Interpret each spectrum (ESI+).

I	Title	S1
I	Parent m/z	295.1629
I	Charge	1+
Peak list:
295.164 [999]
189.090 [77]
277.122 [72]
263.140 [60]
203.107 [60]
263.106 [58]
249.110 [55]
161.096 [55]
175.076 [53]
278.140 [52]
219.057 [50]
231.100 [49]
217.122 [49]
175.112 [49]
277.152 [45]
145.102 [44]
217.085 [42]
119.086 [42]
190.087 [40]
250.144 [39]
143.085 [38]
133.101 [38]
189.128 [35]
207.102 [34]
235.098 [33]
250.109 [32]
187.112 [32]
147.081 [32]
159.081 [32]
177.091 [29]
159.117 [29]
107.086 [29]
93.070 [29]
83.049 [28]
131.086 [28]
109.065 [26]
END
C13H24N2NaO4+; most likely C13H24N2O4 as [M+Na]+. No structure assigned. Another ion of the same compound would help confirm this. Eluted at 4.3 min.

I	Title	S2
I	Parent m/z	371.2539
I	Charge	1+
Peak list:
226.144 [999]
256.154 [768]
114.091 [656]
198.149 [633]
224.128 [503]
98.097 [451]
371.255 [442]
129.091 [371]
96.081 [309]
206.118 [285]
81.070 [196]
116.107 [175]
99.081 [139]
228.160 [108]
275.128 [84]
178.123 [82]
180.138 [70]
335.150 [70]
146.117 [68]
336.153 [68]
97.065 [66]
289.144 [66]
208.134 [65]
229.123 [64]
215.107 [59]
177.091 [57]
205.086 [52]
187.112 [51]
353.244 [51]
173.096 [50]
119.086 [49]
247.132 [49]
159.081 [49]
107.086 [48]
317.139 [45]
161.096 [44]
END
C19H35N2O5+; most likely C19H34N2O5 as [M+H]+. No structure assigned. Eluted at 5.7 min.

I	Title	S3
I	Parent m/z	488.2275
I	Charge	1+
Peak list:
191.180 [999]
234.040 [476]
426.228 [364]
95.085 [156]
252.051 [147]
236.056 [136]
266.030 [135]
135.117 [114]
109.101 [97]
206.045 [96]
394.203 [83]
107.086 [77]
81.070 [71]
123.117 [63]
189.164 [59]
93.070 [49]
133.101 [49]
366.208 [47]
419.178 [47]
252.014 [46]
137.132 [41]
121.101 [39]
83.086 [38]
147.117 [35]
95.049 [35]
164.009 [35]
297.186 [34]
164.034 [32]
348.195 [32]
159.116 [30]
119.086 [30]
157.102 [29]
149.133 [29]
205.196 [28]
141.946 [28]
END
Fragment formulas: 426.228 C25H32NO5+, 252.051 C11H10NO6+, 236.056 C11H10NO5+, 234.040 C11H8NO5+, 191.180 C14H23+, 95.085 C7H11+. The ion is C26H34NO8+. Eluted at 10.0 min.

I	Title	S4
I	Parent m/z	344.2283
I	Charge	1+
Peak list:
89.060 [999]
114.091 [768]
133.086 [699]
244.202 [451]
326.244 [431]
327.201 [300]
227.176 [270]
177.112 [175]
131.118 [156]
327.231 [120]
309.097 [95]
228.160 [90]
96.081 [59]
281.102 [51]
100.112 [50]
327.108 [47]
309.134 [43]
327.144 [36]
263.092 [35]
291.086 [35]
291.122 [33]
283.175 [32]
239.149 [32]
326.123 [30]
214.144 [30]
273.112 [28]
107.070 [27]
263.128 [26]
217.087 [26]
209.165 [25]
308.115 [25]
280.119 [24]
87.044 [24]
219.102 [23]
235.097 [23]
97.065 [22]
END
Fragments: 133.086 C6H13O3+, 89.060 C4H9O2+. The ion is C14H34NO8+. Likely class: Organooxygen compounds. Eluted at 3.3 min.

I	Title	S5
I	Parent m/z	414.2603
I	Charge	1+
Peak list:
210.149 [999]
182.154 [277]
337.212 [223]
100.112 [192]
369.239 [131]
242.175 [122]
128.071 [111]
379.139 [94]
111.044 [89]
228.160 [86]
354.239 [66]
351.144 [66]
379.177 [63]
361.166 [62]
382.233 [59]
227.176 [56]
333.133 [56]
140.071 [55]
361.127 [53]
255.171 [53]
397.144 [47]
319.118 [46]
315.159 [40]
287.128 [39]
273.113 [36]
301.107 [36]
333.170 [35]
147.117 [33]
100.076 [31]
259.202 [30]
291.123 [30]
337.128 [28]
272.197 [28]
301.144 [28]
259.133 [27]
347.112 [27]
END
Fragments: 369.239 C19H33N2O5+, 337.212 C18H29N2O4+, 242.175 C13H24NO3+, 210.149 C12H20NO2+, 182.154 C11H20NO+, 100.112 C6H14N+. C20H36N3O6+; most likely C20H35N3O6 as [M+H]+. No structure assigned. Eluted at 5.5 min.

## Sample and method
Source given for the study: environmental samples
Instrument: Q Exactive
Study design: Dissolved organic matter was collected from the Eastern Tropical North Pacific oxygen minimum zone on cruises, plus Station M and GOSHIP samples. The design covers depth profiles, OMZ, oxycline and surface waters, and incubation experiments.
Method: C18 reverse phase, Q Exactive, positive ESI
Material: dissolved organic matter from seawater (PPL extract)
Extract: solid phase extraction (PPL), methanol
Title: Lab ETNP 2017 and 2018
